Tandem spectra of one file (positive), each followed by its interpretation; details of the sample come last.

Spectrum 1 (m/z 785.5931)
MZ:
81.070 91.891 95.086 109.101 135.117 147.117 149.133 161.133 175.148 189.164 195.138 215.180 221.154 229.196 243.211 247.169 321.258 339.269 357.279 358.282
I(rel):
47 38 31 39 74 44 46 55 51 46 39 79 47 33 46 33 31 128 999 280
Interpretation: The ion is C48H81O8+. Class: Steroids and steroid derivatives. Retention time: 5.0 min.
Possible structures for C24H40O4 [2M+H]+ (probability): 30% Deoxycholic acid, CC(CCC(=O)O)C1CCC2C3CCC4CC(O)CCC4(C)C3CC(O)C12C | 13% ChenoDeoxyCholic acid, CC(CCC(=O)O)C1CCC2C3C(O)CC4CC(O)CCC4(C)C3CCC12C | 5% Hyodeoxycholic acid, CC(CCC(=O)O)C1CCC2C3CC(O)C4CC(O)CCC4(C)C3CCC12C | 4% CC(CCC(=O)O)C1CCC2C3CCC4CC(O)CCC4(C)C3C(O)CC12C | 3% 1beta,3alpha-Dihydroxy-5beta-cholan-24-oic Acid, CC(CCC(=O)O)C1CCC2C3CCC4CC(O)CC(O)C4(C)C3CCC12C | 45% not listed
Fragment ions: 81.070 = C6H9+ | 135.117 = C10H15+ | 147.117 = C11H15+ | 149.133 = C11H17+ | 161.133 = C12H17+ | 175.148 = C13H19+ | 189.164 = C14H21+ | 215.180 = C16H23+ | 221.154 = C14H21O2+ | 243.211 = C18H27+ | 339.269 = C24H35O+ | 357.279 = C24H37O2+

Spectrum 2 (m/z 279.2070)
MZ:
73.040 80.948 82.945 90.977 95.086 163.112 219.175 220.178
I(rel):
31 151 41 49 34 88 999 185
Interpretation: Likely formula C16H26N2O2 ([M+H]+, ion C16H27N2O2+). Class: Benzene and substituted derivatives. Retention time: 5.2 min.
Possible structures for C16H26N2O2 [M+H]+ (probability): 30% (3,5-ditert-butyl-4-hydroxyphenyl)methylurea, CC(C)(C)c1cc(CNC(N)=O)cc(C(C)(C)C)c1O | 9% CN(Cc1cc(C(C)(C)C)c(O)c(C(C)(C)C)c1)N=O (in silico) | 61% not listed
Fragment ions: 163.112 = C11H15O+ | 219.175 = C15H23O+ loss of CH4N2O

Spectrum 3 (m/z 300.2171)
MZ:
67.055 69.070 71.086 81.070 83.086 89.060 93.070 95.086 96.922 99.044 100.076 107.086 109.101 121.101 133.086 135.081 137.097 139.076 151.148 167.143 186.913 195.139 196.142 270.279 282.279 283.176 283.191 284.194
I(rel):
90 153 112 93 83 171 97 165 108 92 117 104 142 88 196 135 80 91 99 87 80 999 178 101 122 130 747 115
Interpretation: Likely formula C16H26O4 ([M+NH4]+, ion C16H30NO4+). Retention time: 5.2 min.
Fragment ions: 67.055 = C5H7+ | 69.070 = C5H9+ | 71.086 = C5H11+ | 81.070 = C6H9+ | 83.086 = C6H11+ | 93.070 = C7H9+ | 95.086 = C7H11+ | 99.044 = C5H7O2+ | 107.086 = C8H11+ | 109.101 = C8H13+ | 121.101 = C9H13+ | 135.081 = C9H11O+ | 137.097 = C9H13O+ | 139.076 = C8H11O2+ | 151.148 = C11H19+ | 167.143 = C11H19O+ | 195.139 = C12H19O2+ | 283.191 = C16H27O4+ loss of NH3

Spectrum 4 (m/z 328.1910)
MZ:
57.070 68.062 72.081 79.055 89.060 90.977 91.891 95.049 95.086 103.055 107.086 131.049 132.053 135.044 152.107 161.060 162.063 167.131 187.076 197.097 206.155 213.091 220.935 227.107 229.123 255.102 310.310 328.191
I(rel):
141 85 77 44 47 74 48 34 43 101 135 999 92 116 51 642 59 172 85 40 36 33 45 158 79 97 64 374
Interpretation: The ion is C20H26NO3+. Class: Benzodioxoles. Retention time: 5.2 min.
Fragment ions: 57.070 = C4H9+ | 72.081 = C4H10N+ | 79.055 = C6H7+ | 95.086 = C7H11+ | 103.055 = C8H7+ | 107.086 = C8H11+ | 131.049 = C9H7O+ | 135.044 = C8H7O2+ | 152.107 = C9H14NO+ | 161.060 = C10H9O2+ | 187.076 = C12H11O2+ | 227.107 = C15H15O2+ | 229.123 = C15H17O2+ loss of C5H9NO | 255.102 = C16H15O3+ loss of C4H11N | 328.191 = precursor

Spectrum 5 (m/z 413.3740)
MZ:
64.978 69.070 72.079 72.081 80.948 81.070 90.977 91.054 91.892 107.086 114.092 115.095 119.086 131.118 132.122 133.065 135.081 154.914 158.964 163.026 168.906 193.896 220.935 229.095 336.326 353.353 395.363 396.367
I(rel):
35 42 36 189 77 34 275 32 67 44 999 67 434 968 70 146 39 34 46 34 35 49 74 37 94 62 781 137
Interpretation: Likely formula C24H48N2O3 ([M+H]+, ion C24H49N2O3+). Retention time: 5.2 min.
Possible structures for C24H48N2O3 [M+H]+ (probability): 17% CCCCCCC(O)CCCCCCCCCCC(=O)NCCCCNC(C)=O (in silico) | 83% not listed
Fragment ions: 69.070 = C5H9+ | 72.081 = C4H10N+ | 107.086 = C8H11+ | 114.092 = C6H12NO+ | 119.086 = C9H11+ | 131.118 = C6H15N2O+ | 133.065 = C9H9O+ | 336.326 = C22H42NO+ loss of C2H7NO2 | 353.353 = C22H45N2O+ loss of C2H4O2 | 395.363 = C24H47N2O2+ loss of H2O

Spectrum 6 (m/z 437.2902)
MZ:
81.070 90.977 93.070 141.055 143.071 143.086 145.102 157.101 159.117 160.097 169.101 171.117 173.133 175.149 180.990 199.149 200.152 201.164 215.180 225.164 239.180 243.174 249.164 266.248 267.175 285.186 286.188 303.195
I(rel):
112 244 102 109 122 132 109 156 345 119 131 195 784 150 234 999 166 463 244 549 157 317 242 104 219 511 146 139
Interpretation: Formula C25H40O6, ion [M+H]+. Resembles Simvastatin acid (CCC(C)(C)C(=O)OC1CC(C)C=C2C=CC(C)C(CCC(O)CC(O)CC(=O)O)C21) but not peak for peak; possibly an isomer. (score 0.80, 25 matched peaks). Retention time: 5.3 min.
Fragment ions: 81.070 = C6H9+ | 141.055 = C7H9O3+ | 143.071 = C7H11O3+ | 143.086 = C11H11+ | 145.102 = C11H13+ | 157.101 = C12H13+ | 159.117 = C12H15+ | 169.101 = C13H13+ | 171.117 = C13H15+ | 173.133 = C13H17+ | 175.149 = C13H19+ | 199.149 = C15H19+ | 201.164 = C15H21+ | 215.180 = C16H23+ | 225.164 = C17H21+ | 239.180 = C18H23+ | 243.174 = C17H23O+ | 303.195 = C19H27O3+

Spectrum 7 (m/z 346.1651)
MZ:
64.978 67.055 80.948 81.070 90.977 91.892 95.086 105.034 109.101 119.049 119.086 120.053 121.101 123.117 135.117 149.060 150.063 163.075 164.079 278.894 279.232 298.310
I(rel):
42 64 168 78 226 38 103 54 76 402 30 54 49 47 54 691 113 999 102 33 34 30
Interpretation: Likely formula C19H20O5 ([M+NH4]+, ion C19H24NO5+). Class: Benzene and substituted derivatives. Retention time: 5.3 min.
Possible structures for C19H20O5 [M+NH4]+ (probability): 39% 2-(2-benzoyloxyethoxy)ethyl 4-methylbenzoate, Cc1ccc(C(=O)OCCOCCOC(=O)c2ccccc2)cc1 | 4% Cc1cccc(C(=O)OCCOCCOC(=O)c2ccccc2)c1 (in silico) | 57% not listed
Fragment ions: 67.055 = C5H7+ | 81.070 = C6H9+ | 95.086 = C7H11+ | 105.034 = C7H5O+ | 109.101 = C8H13+ | 119.049 = C8H7O+ | 121.101 = C9H13+ | 123.117 = C9H15+ | 135.117 = C10H15+ | 149.060 = C9H9O2+ | 163.075 = C10H11O2+

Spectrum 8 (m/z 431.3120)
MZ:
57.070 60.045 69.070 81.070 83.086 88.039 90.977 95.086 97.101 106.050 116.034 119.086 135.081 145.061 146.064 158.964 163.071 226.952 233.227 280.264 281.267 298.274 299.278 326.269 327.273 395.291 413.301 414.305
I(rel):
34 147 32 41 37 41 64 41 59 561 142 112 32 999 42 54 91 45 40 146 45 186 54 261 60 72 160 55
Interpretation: Likely formula C22H42N2O6 ([M+H]+, ion C22H43N2O6+). Class: Carboxylic acids and derivatives. Retention time: 5.4 min.
Possible structures for C22H42N2O6 [M+H]+ (probability): 30% N-3-hydroxy-13-methyl-hexadecanoyl glycyl-serine, CC(C)CCCCCCCCCCCC(O)CC(=O)NCC(=O)NC(CO)C(=O)O | 3% CCCCCCCCCCCCCCC(O)CC(=O)NCC(=O)NC(CO)C(=O)O (in silico) | 3% CCCC(C)CCCCCCCCCC(O)CC(=O)NCC(=O)NC(CO)C(=O)O | 64% not listed
Fragment ions: 60.045 = C2H6NO+ | 81.070 = C6H9+ | 88.039 = C3H6NO2+ | 95.086 = C7H11+ | 97.101 = C7H13+ | 106.050 = C3H8NO3+ | 116.034 = C4H6NO3+ | 119.086 = C9H11+ | 145.061 = C5H9N2O3+ | 163.071 = C5H11N2O4+ | 280.264 = C18H34NO+ | 298.274 = C18H36NO2+ | 326.269 = C19H36NO3+ | 395.291 = C22H39N2O4+ loss of 2 H2O | 413.301 = C22H41N2O5+ loss of H2O

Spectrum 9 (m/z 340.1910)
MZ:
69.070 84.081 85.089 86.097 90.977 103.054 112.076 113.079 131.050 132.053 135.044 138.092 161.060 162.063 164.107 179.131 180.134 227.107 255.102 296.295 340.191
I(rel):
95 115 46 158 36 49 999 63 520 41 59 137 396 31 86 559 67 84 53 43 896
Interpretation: The ion is C21H26NO3+. Class: Benzodioxoles. Retention time: 5.4 min.
Fragment ions: 69.070 = C5H9+ | 84.081 = C5H10N+ | 86.097 = C5H12N+ | 103.054 = C8H7+ | 112.076 = C6H10NO+ | 131.050 = C9H7O+ | 135.044 = C8H7O2+ | 138.092 = C8H12NO+ | 161.060 = C10H9O2+ | 164.107 = C10H14NO+ | 179.131 = C11H17NO+• | 227.107 = C15H15O2+ | 255.102 = C16H15O3+ loss of C5H11N | 340.191 = precursor

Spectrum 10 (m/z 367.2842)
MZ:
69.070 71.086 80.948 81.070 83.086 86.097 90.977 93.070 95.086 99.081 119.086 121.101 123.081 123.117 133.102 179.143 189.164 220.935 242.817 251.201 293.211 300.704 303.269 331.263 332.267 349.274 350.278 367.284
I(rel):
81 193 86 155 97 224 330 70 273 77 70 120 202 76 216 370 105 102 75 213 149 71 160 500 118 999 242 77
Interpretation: Formula only (level 4): ion C22H39O4+; adduct uncertain. Retention time: 5.4 min.
Fragment ions: 69.070 = C5H9+ | 71.086 = C5H11+ | 81.070 = C6H9+ | 83.086 = C6H11+ | 93.070 = C7H9+ | 95.086 = C7H11+ | 99.081 = C6H11O+ | 119.086 = C9H11+ | 121.101 = C9H13+ | 123.081 = C8H11O+ | 123.117 = C9H15+ | 133.102 = C10H13+ | 179.143 = C12H19O+ | 189.164 = C14H21+ | 251.201 = C16H27O2+ | 293.211 = C18H29O3+ loss of C4H10O | 303.269 = C21H35O+ loss of CH2O2 + H2O | 331.263 = C22H35O2+ loss of 2 H2O | 349.274 = C22H37O3+ loss of H2O | 367.284 = precursor

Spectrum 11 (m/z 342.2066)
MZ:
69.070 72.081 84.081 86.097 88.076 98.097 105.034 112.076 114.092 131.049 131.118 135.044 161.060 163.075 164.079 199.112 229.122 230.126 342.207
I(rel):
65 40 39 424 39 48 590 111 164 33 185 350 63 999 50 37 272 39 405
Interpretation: The ion is C21H28NO3+. Retention time: 5.5 min.
Fragment ions: 69.070 = C5H9+ | 72.081 = C4H10N+ | 86.097 = C5H12N+ | 98.097 = C6H12N+ | 105.034 = C7H5O+ | 112.076 = C6H10NO+ | 114.092 = C6H12NO+ | 135.044 = C8H7O2+ | 161.060 = C10H9O2+ | 163.075 = C10H11O2+ | 229.122 = C15H17O2+ | 342.207 = precursor

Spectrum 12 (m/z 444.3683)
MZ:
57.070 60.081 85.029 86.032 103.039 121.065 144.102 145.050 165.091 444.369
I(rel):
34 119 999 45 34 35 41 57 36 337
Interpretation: Fragments are those of a acylcarnitine. Mass fits CAR 18:0;O, C25H49NO5, as [M+H]+. Retention time: 5.5 min.
Fragment ions: 60.081 = C3H10N+ | 85.029 = C4H5O2+ | 144.102 = C7H14NO2+ | 145.050 = C6H9O4+ | 444.369 = precursor

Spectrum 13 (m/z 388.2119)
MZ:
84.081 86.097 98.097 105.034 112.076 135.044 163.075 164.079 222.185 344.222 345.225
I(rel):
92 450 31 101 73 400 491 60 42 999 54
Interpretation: Likely formula C22H29NO5 ([M+H]+, ion C22H30NO5+). Class: Benzodioxoles. Retention time: 5.7 min.
Fragment ions: 84.081 = C5H10N+ | 86.097 = C5H12N+ | 105.034 = C7H5O+ | 112.076 = C6H10NO+ | 135.044 = C8H7O2+ | 163.075 = C10H11O2+ | 222.185 = C14H24NO+ | 344.222 = C21H30NO3+ loss of CO2

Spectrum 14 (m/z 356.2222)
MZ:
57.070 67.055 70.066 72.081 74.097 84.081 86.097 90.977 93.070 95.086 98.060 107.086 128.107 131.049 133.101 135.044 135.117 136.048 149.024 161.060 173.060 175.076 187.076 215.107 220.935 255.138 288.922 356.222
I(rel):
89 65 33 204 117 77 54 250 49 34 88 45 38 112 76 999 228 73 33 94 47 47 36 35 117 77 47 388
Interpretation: The ion is C22H30NO3+. Class: Benzodioxoles. Retention time: 5.7 min.
Fragment ions: 57.070 = C4H9+ | 67.055 = C5H7+ | 72.081 = C4H10N+ | 74.097 = C4H12N+ | 84.081 = C5H10N+ | 86.097 = C5H12N+ | 93.070 = C7H9+ | 98.060 = C5H8NO+ | 107.086 = C8H11+ | 131.049 = C9H7O+ | 133.101 = C10H13+ | 135.044 = C8H7O2+ | 135.117 = C10H15+ | 161.060 = C10H9O2+ | 173.060 = C11H9O2+ | 175.076 = C11H11O2+ | 255.138 = C17H19O2+ | 356.222 = precursor

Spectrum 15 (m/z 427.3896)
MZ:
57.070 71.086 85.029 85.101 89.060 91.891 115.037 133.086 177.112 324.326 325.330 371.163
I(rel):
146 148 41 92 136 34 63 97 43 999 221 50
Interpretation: The ion is C25H51N2O3+. Class: Carboxylic acids and derivatives. Retention time: 5.8 min.
Possible structures for C25H50N2O3 [M+H]+ (probability): 43% carboxymethyl-dimethyl-[3-(octadecanoylamino)propyl]azanium, CCCCCCCCCCCCCCCCCC(=O)NCCC[N+](C)(C)CC(=O)[O-] | 57% not listed
Fragment ions: 57.070 = C4H9+ | 71.086 = C5H11+ | 85.029 = C4H5O2+ | 85.101 = C6H13+ | 324.326 = C21H42NO+

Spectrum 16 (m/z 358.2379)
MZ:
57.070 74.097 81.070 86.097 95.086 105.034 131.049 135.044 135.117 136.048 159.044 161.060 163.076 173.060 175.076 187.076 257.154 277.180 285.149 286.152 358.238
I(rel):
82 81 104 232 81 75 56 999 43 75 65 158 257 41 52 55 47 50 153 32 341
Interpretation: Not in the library, but it fragments like guineensine (CC(C)CNC(=O)C=CC=CCCCCCCC=Cc1ccc2c(c1)OCO2) offset by -26.0157 = -C2H2. Formula C22H31NO3, [M+H]+. Likely change: C2H2 fewer. The scaffold is a hypothesis. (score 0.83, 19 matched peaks). Retention time: 5.8 min.
Fragment ions: 57.070 = C4H9+ | 74.097 = C4H12N+ | 81.070 = C6H9+ | 86.097 = C5H12N+ | 95.086 = C7H11+ | 105.034 = C7H5O+ | 131.049 = C9H7O+ | 135.044 = C8H7O2+ | 159.044 = C10H7O2+ | 161.060 = C10H9O2+ | 163.076 = C10H11O2+ | 173.060 = C11H9O2+ | 175.076 = C11H11O2+ | 187.076 = C12H11O2+ | 257.154 = C17H21O2+ | 285.149 = C18H21O3+ loss of C4H11N | 358.238 = precursor

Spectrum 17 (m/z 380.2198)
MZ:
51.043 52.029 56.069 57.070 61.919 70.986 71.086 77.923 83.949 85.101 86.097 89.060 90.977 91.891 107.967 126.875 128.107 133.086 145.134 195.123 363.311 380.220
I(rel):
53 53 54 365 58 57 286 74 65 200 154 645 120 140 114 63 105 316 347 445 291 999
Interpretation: The ion is C22H31NNaO3+. Another ion of the same compound would help confirm this. Retention time: 5.8 min.
Fragment ions: 57.070 = C4H9+ | 71.086 = C5H11+ | 85.101 = C6H13+ | 86.097 = C5H12N+ | 128.107 = C7H14NO+ | 380.220 = precursor

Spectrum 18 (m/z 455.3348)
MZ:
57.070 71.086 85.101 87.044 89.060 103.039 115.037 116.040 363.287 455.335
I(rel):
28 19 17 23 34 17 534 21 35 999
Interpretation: Likely formula C24H48O6 ([M+Na]+, ion C24H48NaO6+). Retention time: 6.0 min.
Fragment ions: 57.070 = C4H9+ | 87.044 = C4H7O2+ | 115.037 = C3H8NaO3+ | 363.287 = C21H40NaO3+ loss of C3H8O3 | 455.335 = precursor

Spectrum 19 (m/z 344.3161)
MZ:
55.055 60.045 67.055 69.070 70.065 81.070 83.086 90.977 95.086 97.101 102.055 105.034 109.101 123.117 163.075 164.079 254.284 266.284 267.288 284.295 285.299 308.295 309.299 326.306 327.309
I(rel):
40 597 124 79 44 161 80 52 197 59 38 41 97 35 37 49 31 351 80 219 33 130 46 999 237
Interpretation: [M+H]+ of Cer 20:0;O2, C20H41NO3. Retention time: 6.0 min.
Fragment ions: 55.055 = C4H7+ | 60.045 = C2H6NO+ | 67.055 = C5H7+ | 69.070 = C5H9+ | 70.065 = C4H8N+ | 81.070 = C6H9+ | 83.086 = C6H11+ | 95.086 = C7H11+ | 97.101 = C7H13+ | 109.101 = C8H13+ | 266.284 = C18H36N+ loss of C2H6O3 | 284.295 = C18H38NO+ loss of C2H4O2 | 308.295 = C20H38NO+ loss of 2 H2O | 326.306 = C20H40NO2+ loss of H2O

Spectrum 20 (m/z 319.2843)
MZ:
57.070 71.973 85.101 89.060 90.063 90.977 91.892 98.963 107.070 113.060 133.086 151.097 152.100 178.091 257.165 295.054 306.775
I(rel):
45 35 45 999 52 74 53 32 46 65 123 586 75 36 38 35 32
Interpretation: C18H38O4, [M+H]+: Triethylene Glycol Monododecyl Ether or an isomer (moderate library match). CCCCCCCCCCCCOCCOCCOCCO The spectrum does not place double bonds or branches. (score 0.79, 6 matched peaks). Retention time: 6.0 min.
Fragment ions: 57.070 = C4H9+ | 85.101 = C6H13+ | 107.070 = C4H11O3+ | 151.097 = C6H15O4+

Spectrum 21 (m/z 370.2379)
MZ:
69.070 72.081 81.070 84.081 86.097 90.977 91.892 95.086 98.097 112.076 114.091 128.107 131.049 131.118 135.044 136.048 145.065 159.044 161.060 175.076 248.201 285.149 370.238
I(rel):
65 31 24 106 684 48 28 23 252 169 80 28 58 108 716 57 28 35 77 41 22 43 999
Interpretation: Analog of piperettine (O=C(CCCCC=Cc1ccc2c(c1)OCO2)N1CCCCC1); mass difference +54.0470, +C4H6. Formula C23H31NO3, [M+H]+. The scaffold is a hypothesis. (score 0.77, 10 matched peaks). Retention time: 6.1 min.
Fragment ions: 81.070 = C6H9+ | 84.081 = C5H10N+ | 86.097 = C5H12N+ | 98.097 = C6H12N+ | 112.076 = C6H10NO+ | 135.044 = C8H7O2+ | 145.065 = C10H9O+ | 248.201 = C16H26NO+ | 285.149 = C18H21O3+ loss of C5H11N | 370.238 = precursor

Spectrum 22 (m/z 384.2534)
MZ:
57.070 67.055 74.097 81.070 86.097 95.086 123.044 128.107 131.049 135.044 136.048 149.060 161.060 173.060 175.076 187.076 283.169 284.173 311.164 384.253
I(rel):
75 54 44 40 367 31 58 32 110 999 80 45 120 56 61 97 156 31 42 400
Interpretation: Level 2: guineensine | C24H33NO3 | [M+H]+ | CC(C)CNC(=O)C=CC=CCCCCCCC=Cc1ccc2c(c1)OCO2 Chain, branch and double-bond positions are not determined. Class: Organoheterocyclic compounds > Benzodioxoles. Retention time: 6.2 min.
Fragment ions: 57.070 = C4H9+ | 67.055 = C5H7+ | 74.097 = C4H12N+ | 81.070 = C6H9+ | 86.097 = C5H12N+ | 95.086 = C7H11+ | 123.044 = C7H7O2+ | 128.107 = C7H14NO+ | 131.049 = C9H7O+ | 135.044 = C8H7O2+ | 149.060 = C9H9O2+ | 161.060 = C10H9O2+ | 173.060 = C11H9O2+ | 175.076 = C11H11O2+ | 187.076 = C12H11O2+ | 283.169 = C19H23O2+ | 311.164 = C20H23O3+ loss of C4H11N | 384.253 = precursor

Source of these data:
Organism: Homo sapiens
Mass spectrometer: Q Exactive
Study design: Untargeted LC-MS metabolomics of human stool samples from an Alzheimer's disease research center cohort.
Sample metadata: material: stool
Data set: U19 Stanford ADRC Samples
Tags: metabolomics, stool samples
Accession: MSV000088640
